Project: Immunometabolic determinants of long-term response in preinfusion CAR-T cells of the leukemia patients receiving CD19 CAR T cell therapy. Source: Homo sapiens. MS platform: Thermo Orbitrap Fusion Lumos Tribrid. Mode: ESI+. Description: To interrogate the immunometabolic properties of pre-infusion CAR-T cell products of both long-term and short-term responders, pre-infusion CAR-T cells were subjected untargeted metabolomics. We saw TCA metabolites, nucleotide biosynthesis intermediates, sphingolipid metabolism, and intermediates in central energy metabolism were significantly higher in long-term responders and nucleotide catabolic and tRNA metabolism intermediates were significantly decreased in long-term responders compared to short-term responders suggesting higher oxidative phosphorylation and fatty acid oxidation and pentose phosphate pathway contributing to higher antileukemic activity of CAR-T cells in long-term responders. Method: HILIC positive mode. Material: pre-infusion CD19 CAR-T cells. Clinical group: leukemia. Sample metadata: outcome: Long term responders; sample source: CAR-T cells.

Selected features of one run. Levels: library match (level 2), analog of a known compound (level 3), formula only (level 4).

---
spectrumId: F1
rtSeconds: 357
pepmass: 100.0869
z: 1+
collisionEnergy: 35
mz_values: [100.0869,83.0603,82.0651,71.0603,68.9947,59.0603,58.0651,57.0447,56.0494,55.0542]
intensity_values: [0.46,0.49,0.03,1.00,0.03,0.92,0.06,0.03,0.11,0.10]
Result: The ion is C4H10N3+. Class: Organonitrogen compounds. (p = 1.00).
Peaks:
  56.0494 = C3H6N+
  58.0651 = C3H8N+
  59.0603 = C2H7N2+
  71.0603 = C3H7N2+
  83.0603 = C4H7N2+
  100.0869 = C4H10N3+ (precursor)

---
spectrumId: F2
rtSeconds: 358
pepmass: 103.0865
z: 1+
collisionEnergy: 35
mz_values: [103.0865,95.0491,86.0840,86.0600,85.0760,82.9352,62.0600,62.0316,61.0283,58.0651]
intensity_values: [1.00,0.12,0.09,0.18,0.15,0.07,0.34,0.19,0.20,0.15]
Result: The ion is C4H11N2O+. (p = 0.99).
Peaks:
  58.0651 = C3H8N+
  62.0600 = C2H8NO+
  85.0760 = C4H9N2+
  86.0600 = C4H8NO+
  103.0865 = C4H11N2O+ (precursor)

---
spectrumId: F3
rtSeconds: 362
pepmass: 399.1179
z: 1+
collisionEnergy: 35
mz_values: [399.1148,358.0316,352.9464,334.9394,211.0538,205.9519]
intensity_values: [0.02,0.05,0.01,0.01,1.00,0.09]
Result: Unknown.

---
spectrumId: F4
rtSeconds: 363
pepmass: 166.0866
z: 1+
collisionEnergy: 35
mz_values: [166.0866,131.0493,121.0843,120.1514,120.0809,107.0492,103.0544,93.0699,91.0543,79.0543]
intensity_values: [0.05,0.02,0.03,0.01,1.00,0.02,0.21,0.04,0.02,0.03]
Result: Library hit: Phenylalanine; C9H11NO2; [M+H]+; NC(Cc1ccccc1)C(=O)O. Class: Carboxylic acids and derivatives.
Peaks:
  79.0543 = C6H7+
  91.0543 = C7H7+
  93.0699 = C7H9+
  103.0544 = C8H7+
  107.0492 = C7H7O+
  120.0809 = C8H10N+
  131.0493 = C9H7O+
  166.0866 = C9H12NO2+ (precursor)

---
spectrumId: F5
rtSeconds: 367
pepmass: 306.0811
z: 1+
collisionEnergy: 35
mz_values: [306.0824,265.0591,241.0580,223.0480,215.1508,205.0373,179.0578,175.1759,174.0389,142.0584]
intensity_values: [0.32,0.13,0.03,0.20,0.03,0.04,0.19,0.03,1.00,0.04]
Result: C10H13N5NaO5+; most likely C10H13N5O5 as [M+Na]+. No structure assigned. Class: Purine nucleosides. This ion alone may not settle the call. (p = 0.93).
Peaks:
  174.0389 = C5H5N5NaO+
  306.0824 = C10H13N5NaO5+ (precursor)

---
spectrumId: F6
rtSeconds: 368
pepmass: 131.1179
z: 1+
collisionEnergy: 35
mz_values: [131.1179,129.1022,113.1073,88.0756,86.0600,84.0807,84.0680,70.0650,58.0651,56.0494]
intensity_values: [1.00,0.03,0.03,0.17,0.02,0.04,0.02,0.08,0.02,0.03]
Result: Tentative: 1-Piperazineethanol (C6H14N2O, [M+H]+), OCCN1CCNCC1, or a close isomer.
Peaks:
  56.0494 = C3H6N+
  58.0651 = C3H8N+
  70.0650 = C4H8N+
  84.0807 = C5H10N+
  88.0756 = C4H10NO+
  113.1073 = C6H13N2+
  131.1179 = C6H15N2O+ (precursor)

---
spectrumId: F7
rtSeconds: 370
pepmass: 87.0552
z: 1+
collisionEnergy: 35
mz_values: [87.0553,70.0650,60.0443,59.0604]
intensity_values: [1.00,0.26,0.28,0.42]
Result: C3H7N2O+; most likely C3H6N2O as [M+H]+. No structure assigned. Class: Carboxylic acids and derivatives. (p = 0.94).
Peaks:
  59.0604 = C2H7N2+
  60.0443 = C2H6NO+
  87.0553 = C3H7N2O+ (precursor)
Chance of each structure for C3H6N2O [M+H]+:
  N-methanimidoyl-N-methylformamide, CN(C=N)C=O, p=29%
  3-aminoazetidin-2-one, NC1CNC1=O, p=7%
  N-(methyliminomethyl)formamide, CN=CNC=O, p=5%
  something else, p=59%

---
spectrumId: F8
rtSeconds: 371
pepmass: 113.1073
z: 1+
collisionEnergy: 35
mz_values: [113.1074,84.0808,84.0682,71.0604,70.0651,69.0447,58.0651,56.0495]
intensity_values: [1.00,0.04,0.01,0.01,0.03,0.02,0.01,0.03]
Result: [M+H]+, C6H12N2, C1CN2CCN1CC2, 1,4-Diazabicyclo[2.2.2]octane [level 2]. Class: Organoheterocyclic compounds / Diazinanes.
Peaks:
  56.0495 = C3H6N+
  58.0651 = C3H8N+
  70.0651 = C4H8N+
  84.0808 = C5H10N+
  113.1074 = C6H13N2+ (precursor)

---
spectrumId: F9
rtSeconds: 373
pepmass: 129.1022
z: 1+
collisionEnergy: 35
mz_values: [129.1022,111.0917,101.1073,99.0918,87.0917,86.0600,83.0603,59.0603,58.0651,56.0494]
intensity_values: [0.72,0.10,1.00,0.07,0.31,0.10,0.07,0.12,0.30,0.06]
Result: The ion is C6H13N2O+. (p = 1.00).
Peaks:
  56.0494 = C3H6N+
  58.0651 = C3H8N+
  59.0603 = C2H7N2+
  83.0603 = C4H7N2+
  86.0600 = C4H8NO+
  87.0917 = C4H11N2+
  99.0918 = C5H11N2+
  101.1073 = C5H13N2+
  111.0917 = C6H11N2+
  129.1022 = C6H13N2O+ (precursor)

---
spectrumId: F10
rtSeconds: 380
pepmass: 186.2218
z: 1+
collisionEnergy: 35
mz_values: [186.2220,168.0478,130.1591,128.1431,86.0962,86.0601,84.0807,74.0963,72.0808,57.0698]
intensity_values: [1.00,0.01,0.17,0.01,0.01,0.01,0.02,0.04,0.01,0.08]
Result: The ion is C12H28N+. Class: Organonitrogen compounds. (p = 1.00).
Peaks:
  57.0698 = C4H9+
  72.0808 = C4H10N+
  74.0963 = C4H12N+
  86.0962 = C5H12N+
  128.1431 = C8H18N+
  130.1591 = C8H20N+
  186.2220 = C12H28N+ (precursor)

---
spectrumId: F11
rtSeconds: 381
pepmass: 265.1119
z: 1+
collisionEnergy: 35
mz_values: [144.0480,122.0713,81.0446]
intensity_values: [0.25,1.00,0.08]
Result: The ion is C12H17N4OS+. Class: Diazines. (p = 1.00).
Peaks:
  81.0446 = C4H5N2+
  122.0713 = C6H8N3+
  144.0480 = C6H10NOS+

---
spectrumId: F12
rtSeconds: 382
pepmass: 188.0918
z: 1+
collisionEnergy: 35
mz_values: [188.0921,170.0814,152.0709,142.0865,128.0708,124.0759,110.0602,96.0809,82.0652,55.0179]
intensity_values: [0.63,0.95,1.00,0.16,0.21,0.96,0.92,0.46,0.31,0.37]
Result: C8H14NO4+; most likely C8H13NO4 as [M+H]+. No structure assigned. (p = 0.73).
Peaks:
  55.0179 = C3H3O+
  82.0652 = C5H8N+
  96.0809 = C6H10N+
  110.0602 = C6H8NO+
  124.0759 = C7H10NO+
  128.0708 = C6H10NO2+
  142.0865 = C7H12NO2+
  152.0709 = C8H10NO2+
  170.0814 = C8H12NO3+
  188.0921 = C8H14NO4+ (precursor)
Chance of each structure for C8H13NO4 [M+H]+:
  N=C(CCCC(=O)O)CCC(=O)O (in silico), p=11%
  something else, p=89%
